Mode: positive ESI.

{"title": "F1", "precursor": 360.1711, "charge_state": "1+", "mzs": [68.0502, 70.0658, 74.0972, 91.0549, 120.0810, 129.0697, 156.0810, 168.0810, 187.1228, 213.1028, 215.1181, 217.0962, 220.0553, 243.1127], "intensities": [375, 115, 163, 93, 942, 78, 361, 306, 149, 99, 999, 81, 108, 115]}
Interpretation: C22H22N3O2+; most likely C22H21N3O2 as [M+H]+. No structure assigned. Confidence 0.96. RT 3.5 min.
Peak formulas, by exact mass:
- 68.0502: C4H6N+
- 70.0658: C4H8N+
- 74.0972: C4H12N+
- 91.0549: C7H7+
- 120.0810: C8H10N+
- 129.0697: C10H9+
- 156.0810: C11H10N+
- 168.0810: C12H10N+ loss of C10H12N2O2
- 187.1228: C12H15N2+ loss of C10H7NO2
- 213.1028: C13H13N2O+ loss of C9H9NO
- 215.1181: C13H15N2O+ loss of C9H7NO
- 243.1127: C14H15N2O2+ loss of C8H7N

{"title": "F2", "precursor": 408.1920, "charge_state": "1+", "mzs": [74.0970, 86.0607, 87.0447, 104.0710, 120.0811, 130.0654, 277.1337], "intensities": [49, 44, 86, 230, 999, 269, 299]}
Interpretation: C23H26N3O4+; most likely C23H25N3O4 as [M+H]+. No structure assigned. Confidence 0.96. RT 3.2 min.
Ranked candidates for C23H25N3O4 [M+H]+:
- O=C(O)CCCNC(=O)C(Cc1ccccc1)NC(=O)Cc1c[nH]c2ccccc12 (in silico), p=0.21
- something else, p=0.79
Peak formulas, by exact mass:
- 74.0970: C4H12N+
- 86.0607: C4H8NO+
- 87.0447: C4H7O2+
- 104.0710: C4H10NO2+
- 120.0811: C8H10N+
- 130.0654: C9H8N+
- 277.1337: C18H17N2O+ loss of C5H9NO3

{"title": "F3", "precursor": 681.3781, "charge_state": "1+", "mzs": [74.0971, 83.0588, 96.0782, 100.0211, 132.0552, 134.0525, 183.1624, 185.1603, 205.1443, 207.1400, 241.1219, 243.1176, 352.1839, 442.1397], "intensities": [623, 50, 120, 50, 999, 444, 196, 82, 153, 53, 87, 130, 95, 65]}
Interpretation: Unassigned. RT 3.4 min.

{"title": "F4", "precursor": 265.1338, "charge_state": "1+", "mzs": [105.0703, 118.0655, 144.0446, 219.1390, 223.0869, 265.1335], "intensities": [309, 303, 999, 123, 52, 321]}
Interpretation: C17H17N2O+; most likely C17H16N2O as [M+H]+. No structure assigned. Confidence 0.99. RT 3.7 min.
Peak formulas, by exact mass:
- 105.0703: C8H9+ loss of C9H8N2O
- 118.0655: C8H8N+ loss of C9H9NO
- 144.0446: C9H6NO+ loss of C8H11N
- 223.0869: C14H11N2O+ loss of C3H6
- 265.1335: C17H17N2O+ (precursor)

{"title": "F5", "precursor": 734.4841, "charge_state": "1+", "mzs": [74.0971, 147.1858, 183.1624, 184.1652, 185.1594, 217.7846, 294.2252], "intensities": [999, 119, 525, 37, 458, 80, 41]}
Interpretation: Unassigned. RT 3.2 min.

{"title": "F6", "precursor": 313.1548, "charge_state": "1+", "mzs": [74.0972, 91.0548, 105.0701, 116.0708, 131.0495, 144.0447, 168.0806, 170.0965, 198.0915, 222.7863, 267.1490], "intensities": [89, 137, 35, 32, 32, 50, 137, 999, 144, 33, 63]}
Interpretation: C18H21N2O3+; most likely C18H20N2O3 as [M+H]+. No structure assigned. Likely class: Carboxylic acids and derivatives. Confidence 0.96. RT 3.7 min.
Peak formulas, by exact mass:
- 74.0972: C4H12N+
- 91.0548: C7H7+
- 144.0447: C9H6NO+ loss of C9H15NO2
- 168.0806: C12H10N+ loss of C6H11NO3
- 170.0965: C12H12N+ loss of C6H9NO3
- 198.0915: C13H12NO+ loss of C5H9NO2
- 267.1490: C17H19N2O+ loss of CH2O2

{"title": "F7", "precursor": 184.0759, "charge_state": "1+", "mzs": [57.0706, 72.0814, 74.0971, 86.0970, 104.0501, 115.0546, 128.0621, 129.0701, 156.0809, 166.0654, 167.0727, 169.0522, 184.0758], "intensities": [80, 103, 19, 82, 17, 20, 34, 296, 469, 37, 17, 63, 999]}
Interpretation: Composition C12H10NO+; not identified further. Confidence 1.00. RT 3.3 min.
Peak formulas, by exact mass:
- 115.0546: C9H7+ loss of C3H3NO
- 129.0701: C10H9+ loss of C2HNO
- 156.0809: C11H10N+ loss of CO
- 166.0654: C12H8N+ loss of H2O
- 169.0522: C11H7NO+•
- 184.0758: C12H10NO+ (precursor)

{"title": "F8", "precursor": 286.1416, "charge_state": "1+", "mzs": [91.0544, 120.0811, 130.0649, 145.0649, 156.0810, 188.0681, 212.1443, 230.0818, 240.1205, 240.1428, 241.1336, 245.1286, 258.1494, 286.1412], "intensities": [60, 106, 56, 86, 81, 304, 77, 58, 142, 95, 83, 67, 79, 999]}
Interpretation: C15H21NNaO3+; most likely C15H21NO3 as [M+Na]+. No structure assigned. Likely class: Carboxylic acids and derivatives. Confidence 0.94. RT 3.6 min.
Ranked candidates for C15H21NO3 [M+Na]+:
- Phe-C6:0, CCCCCC(=O)NC(Cc1ccccc1)C(=O)O, p=0.21
- 2-(4-methylpentanoylamino)-3-phenylpropanoic acid, CC(C)CCC(=O)NC(Cc1ccccc1)C(=O)O, p=0.06
- something else, p=0.73
Peak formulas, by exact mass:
- 91.0544: C7H7+ loss of C8H14NNaO3
- 120.0811: C8H10N+ loss of C7H11NaO3
- 130.0649: C9H8N+ loss of C6H13NaO3
- 145.0649: C10H9O+ loss of C5H12NNaO2
- 156.0810: C11H10N+ loss of C4H11NaO3
- 188.0681: C9H11NNaO2+ loss of C6H10O
- 212.1443: C15H18N+ loss of H3NaO3
- 286.1412: C15H21NNaO3+ (precursor)

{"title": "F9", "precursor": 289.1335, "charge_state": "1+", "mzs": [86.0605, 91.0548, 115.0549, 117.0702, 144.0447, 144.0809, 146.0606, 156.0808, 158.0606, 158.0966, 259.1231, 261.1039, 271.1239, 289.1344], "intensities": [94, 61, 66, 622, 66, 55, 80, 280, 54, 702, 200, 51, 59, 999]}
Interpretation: Composition C19H17N2O+; not identified further. Confidence 0.99. RT 3.5 min.
Peak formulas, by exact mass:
- 86.0605: C4H8NO+
- 91.0548: C7H7+ loss of C12H10N2O
- 115.0549: C9H7+ loss of C10H10N2O
- 117.0702: C9H9+ loss of C10H8N2O
- 144.0447: C9H6NO+ loss of C10H11N
- 144.0809: C10H10N+ loss of C9H7NO
- 146.0606: C9H8NO+ loss of C10H9N
- 156.0808: C11H10N+ loss of C8H7NO
- 158.0606: C10H8NO+ loss of C9H9N
- 158.0966: C11H12N+ loss of C8H5NO
- 259.1231: C18H15N2+ loss of CH2O
- 271.1239: C19H15N2+ loss of H2O
- 289.1344: C19H17N2O+ (precursor)

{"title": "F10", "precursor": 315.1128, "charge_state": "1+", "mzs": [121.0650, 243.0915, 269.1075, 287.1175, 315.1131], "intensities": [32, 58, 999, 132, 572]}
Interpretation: C20H15N2O2+; most likely C20H14N2O2 as [M+H]+. No structure assigned. Confidence 0.90. RT 3.7 min.
Ranked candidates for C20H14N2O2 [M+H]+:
- O=C(O)c1cc2c([nH]c3ccccc32)c(C=Cc2ccccc2)n1, p=0.49
- C=C(c1ccccc1)c1nc(C(=O)O)cc2c1[nH]c1ccccc12, p=0.07
- something else, p=0.44
Peak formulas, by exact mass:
- 243.0915: C17H11N2+ loss of C3H4O2
- 269.1075: C19H13N2+ loss of CH2O2
- 315.1131: C20H15N2O2+ (precursor)

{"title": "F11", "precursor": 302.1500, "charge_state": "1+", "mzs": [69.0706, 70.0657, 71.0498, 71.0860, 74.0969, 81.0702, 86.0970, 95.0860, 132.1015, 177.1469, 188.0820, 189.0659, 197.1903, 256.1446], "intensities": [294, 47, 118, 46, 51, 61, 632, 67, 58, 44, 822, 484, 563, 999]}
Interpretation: C16H20N3O3+; most likely C16H19N3O3 as [M+H]+. No structure assigned. Confidence 0.96. RT 3.7 min.
Ranked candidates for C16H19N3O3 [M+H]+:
- CCC(C)C(NC(=O)c1cc(-c2ccccc2)n[nH]1)C(=O)O, p=0.14
- CCC(C)C(NC(=O)c1cnc(-c2ccccc2)[nH]1)C(=O)O (in silico), p=0.04
- something else, p=0.82
Peak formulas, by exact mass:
- 69.0706: C5H9+
- 70.0657: C4H8N+
- 71.0498: C4H7O+
- 71.0860: C5H11+
- 74.0969: C4H12N+
- 81.0702: C6H9+
- 86.0970: C5H12N+
- 95.0860: C7H11+
- 132.1015: C6H14NO2+ loss of C10H6N2O
- 188.0820: C10H10N3O+ loss of C6H10O2
- 189.0659: C10H9N2O2+ loss of C6H11NO
- 256.1446: C15H18N3O+ loss of CH2O2

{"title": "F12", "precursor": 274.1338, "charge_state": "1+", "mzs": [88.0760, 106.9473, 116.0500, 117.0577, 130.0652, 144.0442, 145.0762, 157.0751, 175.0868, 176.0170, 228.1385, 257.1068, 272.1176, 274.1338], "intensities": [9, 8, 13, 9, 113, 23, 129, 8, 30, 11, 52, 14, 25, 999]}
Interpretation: C18H16N3+; most likely C18H15N3 as [M+H]+. No structure assigned. Confidence 0.94. RT 3.6 min.
Ranked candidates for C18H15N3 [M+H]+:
- Cc1nc(Cc2c[nH]c3ccccc23)nc2ccccc12 (in silico), p=0.15
- 2-(indol-1-ylmethyl)-4-methylquinazoline, Cc1nc(Cn2ccc3ccccc32)nc2ccccc12, p=0.06
- something else, p=0.79
Peak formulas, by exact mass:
- 116.0500: C8H6N+ loss of C10H10N2
- 130.0652: C9H8N+ loss of C9H8N2
- 145.0762: C9H9N2+ loss of C9H7N
- 274.1338: C18H16N3+ (precursor)

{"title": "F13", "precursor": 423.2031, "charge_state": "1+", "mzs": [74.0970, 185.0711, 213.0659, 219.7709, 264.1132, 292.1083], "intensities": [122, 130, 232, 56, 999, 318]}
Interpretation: C23H27N4O4+; most likely C23H26N4O4 as [M+H]+. No structure assigned. Confidence 0.98. RT 3.4 min.
Peak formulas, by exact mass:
- 74.0970: C4H12N+
- 185.0711: C11H9N2O+
- 213.0659: C12H9N2O2+
- 264.1132: C16H14N3O+ loss of C7H13NO3
- 292.1083: C17H14N3O2+ loss of C6H13NO2

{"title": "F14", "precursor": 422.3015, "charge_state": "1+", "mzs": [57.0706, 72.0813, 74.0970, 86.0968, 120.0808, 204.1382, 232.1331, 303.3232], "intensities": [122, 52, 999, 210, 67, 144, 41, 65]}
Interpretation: Formula C23H39N3O4 ([M+H]+), rings plus double bonds: 6. No structure assigned. RT 3.4 min.
Peak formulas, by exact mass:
- 57.0706: C4H9+
- 72.0813: C4H10N+
- 74.0970: C4H12N+
- 86.0968: C5H12N+
- 120.0808: C8H10N+
- 204.1382: C13H18NO+
- 232.1331: C14H18NO2+ loss of C9H22N2O2

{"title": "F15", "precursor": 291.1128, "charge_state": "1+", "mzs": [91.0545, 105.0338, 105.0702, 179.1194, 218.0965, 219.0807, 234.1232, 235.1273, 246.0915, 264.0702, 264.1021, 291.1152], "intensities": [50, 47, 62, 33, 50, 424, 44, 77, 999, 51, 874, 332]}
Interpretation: Ion formula probably C18H15N2O2+. Confidence 0.83. RT 3.5 min.
Peak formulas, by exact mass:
- 91.0545: C7H7+
- 105.0338: C7H5O+ loss of C11H10N2O
- 105.0702: C8H9+ loss of C10H6N2O2
- 218.0965: C16H12N+ loss of C2H3NO2
- 219.0807: C16H11O+ loss of C2H4N2O
- 246.0915: C17H12NO+ loss of CH3NO
- 264.1021: C17H14NO2+ loss of HCN
- 291.1152: C18H15N2O2+ (precursor)

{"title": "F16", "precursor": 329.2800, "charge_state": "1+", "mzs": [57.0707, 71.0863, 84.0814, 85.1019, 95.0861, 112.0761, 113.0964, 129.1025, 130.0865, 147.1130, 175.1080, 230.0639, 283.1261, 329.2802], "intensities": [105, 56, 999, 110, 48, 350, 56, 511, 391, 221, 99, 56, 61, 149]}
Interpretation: C18H37N2O3+; most likely C18H36N2O3 as [M+H]+. No structure assigned. Likely class: Carboxylic acids and derivatives. Confidence 0.83. RT 3.8 min.
Ranked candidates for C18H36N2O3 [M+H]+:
- Lys-C12:0, CCCCCCCCCCCC(=O)NC(CCCCN)C(=O)O, p=0.28
- Lauroyl Lysine, CCCCCCCCCCCC(=O)NCCCCC(N)C(=O)O, p=0.05
- something else, p=0.67
Peak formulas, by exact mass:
- 57.0707: C4H9+
- 71.0863: C5H11+
- 84.0814: C5H10N+
- 85.1019: C6H13+
- 95.0861: C7H11+
- 112.0761: C6H10NO+
- 113.0964: C7H13O+
- 129.1025: C6H13N2O+
- 130.0865: C6H12NO2+ loss of C12H25NO
- 147.1130: C6H15N2O2+ loss of C12H22O
- 175.1080: C7H15N2O3+ loss of C11H22
- 329.2802: C18H37N2O3+ (precursor)

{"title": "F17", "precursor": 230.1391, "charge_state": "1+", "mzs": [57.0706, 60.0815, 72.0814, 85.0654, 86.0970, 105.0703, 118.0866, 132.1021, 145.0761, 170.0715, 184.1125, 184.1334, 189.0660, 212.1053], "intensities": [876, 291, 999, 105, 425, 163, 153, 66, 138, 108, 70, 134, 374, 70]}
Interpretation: C11H20NO4+; most likely C11H19NO4 as [M+H]+. No structure assigned. Confidence 0.99. RT 3.3 min.
Ranked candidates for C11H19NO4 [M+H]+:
- CCC(C)C(=O)C(=O)NC(C(=O)O)C(C)C (in silico), p=0.13
- 3-methyl-2-[(4-methyl-2-oxopentanoyl)amino]butanoic acid, CC(C)CC(=O)C(=O)NC(C(=O)O)C(C)C (in silico), p=0.06
- something else, p=0.81
Peak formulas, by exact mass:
- 57.0706: C4H9+ loss of C7H11NO4
- 60.0815: C3H10N+ loss of C8H10O4
- 72.0814: C4H10N+ loss of C7H10O4
- 85.0654: C5H9O+ loss of C6H11NO3
- 86.0970: C5H12N+ loss of C6H8O4
- 105.0703: C8H9+ loss of C3H11NO4
- 118.0866: C5H12NO2+ loss of C6H8O2
- 132.1021: C6H14NO2+ loss of C5H6O2
- 184.1334: C10H18NO2+ loss of CH2O2

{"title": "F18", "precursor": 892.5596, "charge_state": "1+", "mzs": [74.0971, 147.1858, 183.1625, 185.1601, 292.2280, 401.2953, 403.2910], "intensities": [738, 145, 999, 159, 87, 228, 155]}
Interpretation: No annotation. RT 3.2 min.

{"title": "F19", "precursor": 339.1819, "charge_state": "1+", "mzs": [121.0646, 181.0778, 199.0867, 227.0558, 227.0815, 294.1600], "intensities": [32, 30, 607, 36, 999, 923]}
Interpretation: C19H23N4O2+; most likely C19H22N4O2 as [M+H]+. No structure assigned. Confidence 0.97. RT 3.2 min.
Ranked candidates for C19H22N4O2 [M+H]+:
- Cc1nc(C(=O)NC(CC(C)C)C(N)=O)cc2c1[nH]c1ccccc12 (in silico), p=0.07
- CCC(C)C(NC(=O)c1cc2c([nH]c3ccccc32)c(C)n1)C(N)=O (in silico), p=0.06
- something else, p=0.87
Peak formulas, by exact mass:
- 199.0867: C12H11N2O+ loss of C7H12N2O
- 227.0815: C13H11N2O2+ loss of C6H12N2
- 294.1600: C18H20N3O+ loss of CH3NO

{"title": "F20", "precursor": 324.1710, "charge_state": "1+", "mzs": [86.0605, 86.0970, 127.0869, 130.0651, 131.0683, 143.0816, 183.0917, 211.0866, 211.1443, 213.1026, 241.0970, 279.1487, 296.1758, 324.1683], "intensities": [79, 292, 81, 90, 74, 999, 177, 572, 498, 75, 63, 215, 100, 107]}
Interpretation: Ion formula probably C19H22N3O2+. Confidence 0.69. RT 3.4 min.
Peak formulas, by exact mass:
- 86.0605: C4H8NO+
- 86.0970: C5H12N+
- 127.0869: C6H11N2O+ loss of C13H11NO
- 130.0651: C9H8N+ loss of C10H14N2O2
- 143.0816: C6H11N2O2+ loss of C13H11N
- 183.0917: C12H11N2+ loss of C7H11NO2
- 211.0866: C13H11N2O+ loss of C6H11NO
- 213.1026: C13H13N2O+ loss of C6H9NO
- 241.0970: C14H13N2O2+ loss of C5H9N
- 296.1758: C18H22N3O+ loss of CO
- 324.1683: C19H22N3O2+ (precursor)

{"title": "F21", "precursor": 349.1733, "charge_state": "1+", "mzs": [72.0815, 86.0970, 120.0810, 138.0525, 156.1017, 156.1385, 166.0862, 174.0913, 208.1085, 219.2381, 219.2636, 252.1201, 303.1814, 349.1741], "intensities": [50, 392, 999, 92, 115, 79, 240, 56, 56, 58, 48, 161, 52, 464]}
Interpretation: C16H26N2NaO5+; most likely C16H26N2O5 as [M+Na]+. No structure assigned. Likely class: Carboxylic acids and derivatives. This ion alone may not settle the call. Confidence 0.93. RT 3.3 min.
Peak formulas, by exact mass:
- 72.0815: C4H10N+
- 86.0970: C5H12N+
- 120.0810: C8H10N+
- 138.0525: C5H9NNaO2+
- 156.1017: C8H14NO2+ loss of C8H12NNaO3
- 156.1385: C9H18NO+ loss of C7H8NNaO4
- 166.0862: C9H12NO2+ loss of C7H14NNaO3
- 174.0913: C11H12NO+ loss of C5H14NNaO4
- 349.1741: C16H26N2NaO5+ (precursor)

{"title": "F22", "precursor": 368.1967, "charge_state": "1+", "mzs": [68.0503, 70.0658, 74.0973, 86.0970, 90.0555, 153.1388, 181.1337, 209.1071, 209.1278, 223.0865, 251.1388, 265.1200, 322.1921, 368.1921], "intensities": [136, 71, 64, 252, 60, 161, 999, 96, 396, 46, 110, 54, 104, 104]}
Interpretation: Composition C21H26N3O3+; not identified further. Confidence 0.95. RT 3.5 min.
Peak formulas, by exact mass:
- 68.0503: C4H6N+
- 70.0658: C4H8N+
- 74.0973: C4H12N+
- 86.0970: C5H12N+
- 90.0555: C3H8NO2+
- 153.1388: C9H17N2+
- 181.1337: C10H17N2O+ loss of C11H9NO2
- 209.1071: C14H13N2+ loss of C7H13NO3
- 223.0865: C14H11N2O+ loss of C7H15NO2
- 251.1388: C13H19N2O3+ loss of C8H7N
- 322.1921: C20H24N3O+ loss of CH2O2

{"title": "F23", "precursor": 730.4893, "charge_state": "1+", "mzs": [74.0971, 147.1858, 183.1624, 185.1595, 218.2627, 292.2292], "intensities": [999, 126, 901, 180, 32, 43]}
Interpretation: No annotation. RT 3.2 min.

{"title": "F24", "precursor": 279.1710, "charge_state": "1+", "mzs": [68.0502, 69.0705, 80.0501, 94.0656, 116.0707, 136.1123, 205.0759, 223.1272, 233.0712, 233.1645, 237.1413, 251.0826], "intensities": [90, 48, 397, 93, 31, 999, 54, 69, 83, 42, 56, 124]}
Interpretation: C15H23N2O3+; most likely C15H22N2O3 as [M+H]+. No structure assigned. Confidence 0.96. RT 3.5 min.
Ranked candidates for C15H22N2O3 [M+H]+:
- CC(C)CC(C(=O)N1CCCC1C(=O)O)n1cccc1 (in silico), p=0.11
- something else, p=0.89
Peak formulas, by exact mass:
- 68.0502: C4H6N+
- 69.0705: C5H9+
- 80.0501: C5H6N+ loss of C10H17NO3
- 94.0656: C6H8N+ loss of C9H15NO3
- 136.1123: C9H14N+ loss of C6H9NO3
- 233.1645: C14H21N2O+ loss of CH2O2

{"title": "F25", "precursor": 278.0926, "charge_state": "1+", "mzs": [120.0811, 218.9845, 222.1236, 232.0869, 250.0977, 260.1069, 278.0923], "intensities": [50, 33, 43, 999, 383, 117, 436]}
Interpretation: Composition C16H12N3O2+; not identified further. Confidence 0.98. RT 3.3 min.
Ranked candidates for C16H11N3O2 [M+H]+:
- 2-indolo[3,2-b]quinoxalin-6-ylacetic acid, O=C(O)Cn1c2ccccc2c2nc3ccccc3nc21, p=0.18
- 2,6-dipyridin-2-ylpyridine-4-carboxylic acid, O=C(O)c1cc(-c2ccccn2)nc(-c2ccccn2)c1, p=0.11
- Indirubin-3'-monoxime, O=Nc1c(-c2c(O)[nH]c3ccccc23)[nH]c2ccccc12, p=0.03
- something else, p=0.68
Peak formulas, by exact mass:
- 232.0869: C15H10N3+ loss of CH2O2
- 250.0977: C15H12N3O+ loss of CO
- 278.0923: C16H12N3O2+ (precursor)

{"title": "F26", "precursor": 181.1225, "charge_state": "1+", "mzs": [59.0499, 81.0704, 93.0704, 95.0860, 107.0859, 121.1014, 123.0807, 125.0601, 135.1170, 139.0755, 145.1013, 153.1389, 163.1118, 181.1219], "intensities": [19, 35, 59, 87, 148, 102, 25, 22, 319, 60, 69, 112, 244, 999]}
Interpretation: Dihydroactinidiolide, C11H16O2, [M+H]+, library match (level 2). SMILES CC1(C)CCCC2(C)OC(=O)C=C12. RT 3.5 min.
Peak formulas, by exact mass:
- 59.0499: C3H7O+ loss of C8H10O
- 81.0704: C6H9+ loss of C5H8O2
- 93.0704: C7H9+ loss of C4H8O2
- 95.0860: C7H11+ loss of C4H6O2
- 107.0859: C8H11+ loss of C3H6O2
- 121.1014: C9H13+ loss of C2H4O2
- 123.0807: C8H11O+ loss of C3H6O
- 125.0601: C7H9O2+ loss of C4H8
- 135.1170: C10H15+ loss of CH2O2
- 139.0755: C8H11O2+ loss of C3H6
- 145.1013: C11H13+ loss of 2 H2O
- 163.1118: C11H15O+ loss of H2O
- 181.1219: C11H17O2+ (precursor)

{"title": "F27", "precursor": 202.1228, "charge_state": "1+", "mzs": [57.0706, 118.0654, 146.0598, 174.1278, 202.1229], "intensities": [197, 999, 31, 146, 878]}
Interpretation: C13H16NO+; most likely C13H15NO as [M+H]+. No structure assigned. Confidence 0.76. RT 3.7 min.
Ranked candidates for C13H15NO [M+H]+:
- 1-(1H-indol-3-yl)-2-methylbutan-1-one, CCC(C)C(=O)c1c[nH]c2ccccc12, p=0.10
- something else, p=0.90
Peak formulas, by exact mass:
- 57.0706: C4H9+ loss of C9H7NO
- 118.0654: C8H8N+ loss of C5H8O
- 174.1278: C12H16N+ loss of CO
- 202.1229: C13H16NO+ (precursor)

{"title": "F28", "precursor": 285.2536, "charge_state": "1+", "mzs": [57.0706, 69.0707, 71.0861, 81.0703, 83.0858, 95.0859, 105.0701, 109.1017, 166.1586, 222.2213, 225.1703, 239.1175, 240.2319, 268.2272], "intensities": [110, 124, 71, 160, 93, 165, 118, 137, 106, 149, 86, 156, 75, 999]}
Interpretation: Composition C16H33N2O2+; not identified further. Confidence 0.94. RT 3.8 min.
Ranked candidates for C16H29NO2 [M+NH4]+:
- 15-cyanopentadecanoic acid, N#CCCCCCCCCCCCCCCC(=O)O, p=0.18
- something else, p=0.82
Peak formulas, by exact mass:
- 57.0706: C4H9+
- 69.0707: C5H9+
- 71.0861: C5H11+
- 81.0703: C6H9+
- 83.0858: C6H11+
- 95.0859: C7H11+ loss of C9H22N2O2
- 105.0701: C8H9+ loss of C8H24N2O2
- 109.1017: C8H13+ loss of C8H20N2O2
- 166.1586: C11H20N+ loss of C5H13NO2
- 222.2213: C15H28N+ loss of CH5NO2
- 240.2319: C15H30NO+ loss of CH3NO
- 268.2272: C16H30NO2+ loss of NH3

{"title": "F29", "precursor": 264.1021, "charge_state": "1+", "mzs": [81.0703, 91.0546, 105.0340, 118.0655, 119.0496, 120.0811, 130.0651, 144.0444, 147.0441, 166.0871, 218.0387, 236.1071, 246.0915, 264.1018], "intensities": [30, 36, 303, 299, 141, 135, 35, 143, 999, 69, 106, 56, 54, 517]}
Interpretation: Composition C17H14NO2+; not identified further. Confidence 1.00. RT 3.6 min.
Peak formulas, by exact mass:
- 105.0340: C7H5O+ loss of C10H9NO
- 118.0655: C8H8N+ loss of C9H6O2
- 119.0496: C8H7O+ loss of C9H7NO
- 144.0444: C9H6NO+ loss of C8H8O
- 147.0441: C9H7O2+ loss of C8H7N
- 236.1071: C16H14NO+ loss of CO
- 246.0915: C17H12NO+ loss of H2O
- 264.1018: C17H14NO2+ (precursor)

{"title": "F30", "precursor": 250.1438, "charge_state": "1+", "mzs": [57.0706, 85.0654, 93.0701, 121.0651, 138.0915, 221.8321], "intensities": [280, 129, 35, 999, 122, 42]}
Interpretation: Composition C14H20NO3+; not identified further. Likely class: Phenols. Confidence 1.00. RT 3.5 min.
Peak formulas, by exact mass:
- 57.0706: C4H9+ loss of C10H11NO3
- 85.0654: C5H9O+ loss of C9H11NO2
- 121.0651: C8H9O+ loss of C6H11NO2
- 138.0915: C8H12NO+ loss of C6H8O2

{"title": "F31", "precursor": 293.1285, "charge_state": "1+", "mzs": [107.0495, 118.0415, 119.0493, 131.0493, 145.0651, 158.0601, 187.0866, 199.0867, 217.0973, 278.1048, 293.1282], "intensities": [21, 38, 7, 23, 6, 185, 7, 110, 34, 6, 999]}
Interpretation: Composition C18H17N2O2+; not identified further. Confidence 1.00. RT 3.3 min.
Peak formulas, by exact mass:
- 107.0495: C7H7O+ loss of C11H10N2O
- 118.0415: C8H6O+•
- 131.0493: C9H7O+ loss of C9H10N2O
- 158.0601: C10H8NO+ loss of C8H9NO
- 199.0867: C12H11N2O+ loss of C6H6O
- 217.0973: C12H13N2O2+ loss of C6H4
- 293.1282: C18H17N2O2+ (precursor)

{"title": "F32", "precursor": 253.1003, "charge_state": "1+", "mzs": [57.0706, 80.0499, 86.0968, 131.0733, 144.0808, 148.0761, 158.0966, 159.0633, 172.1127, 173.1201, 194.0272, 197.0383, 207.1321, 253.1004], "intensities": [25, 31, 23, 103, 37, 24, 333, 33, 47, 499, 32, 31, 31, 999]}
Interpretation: C12H17N2O2S+; most likely C12H16N2O2S as [M+H]+. No structure assigned. Confidence 0.94. RT 3.2 min.
Peak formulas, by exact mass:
- 57.0706: C4H9+ loss of C8H8N2O2S
- 80.0499: C5H6N+ loss of C7H11NO2S
- 86.0968: C5H12N+ loss of C7H5NO2S
- 131.0733: C9H9N+•
- 144.0808: C10H10N+ loss of C2H7NO2S
- 148.0761: C9H10NO+ loss of C3H7NOS
- 158.0966: C11H12N+ loss of CH5NO2S
- 172.1127: C12H14N+ loss of H3NO2S
- 173.1201: C12H15N+•
- 194.0272: C9H8NO2S+ loss of C3H9N
- 197.0383: C8H9N2O2S+ loss of C4H8
- 253.1004: C12H17N2O2S+ (precursor)

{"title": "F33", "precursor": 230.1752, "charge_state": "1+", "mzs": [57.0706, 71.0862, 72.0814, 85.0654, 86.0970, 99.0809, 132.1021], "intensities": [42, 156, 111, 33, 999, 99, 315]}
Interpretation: C12H24NO3+; most likely C12H23NO3 as [M+H]+. No structure assigned. Confidence 0.95. RT 3.4 min.
Peak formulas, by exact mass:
- 57.0706: C4H9+ loss of C8H15NO3
- 71.0862: C5H11+ loss of C7H13NO3
- 72.0814: C4H10N+ loss of C8H14O3
- 86.0970: C5H12N+ loss of C7H12O3
- 99.0809: C6H11O+ loss of C6H13NO2
- 132.1021: C6H14NO2+ loss of C6H10O

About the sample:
Species: Bacillus subtilis
Study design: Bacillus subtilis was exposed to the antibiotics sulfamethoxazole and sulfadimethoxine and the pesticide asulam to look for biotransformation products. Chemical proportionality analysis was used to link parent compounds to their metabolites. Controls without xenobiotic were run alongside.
Treatment: asulam
Data set: ChemProp2-Xenobiotic Metabolism
Tags: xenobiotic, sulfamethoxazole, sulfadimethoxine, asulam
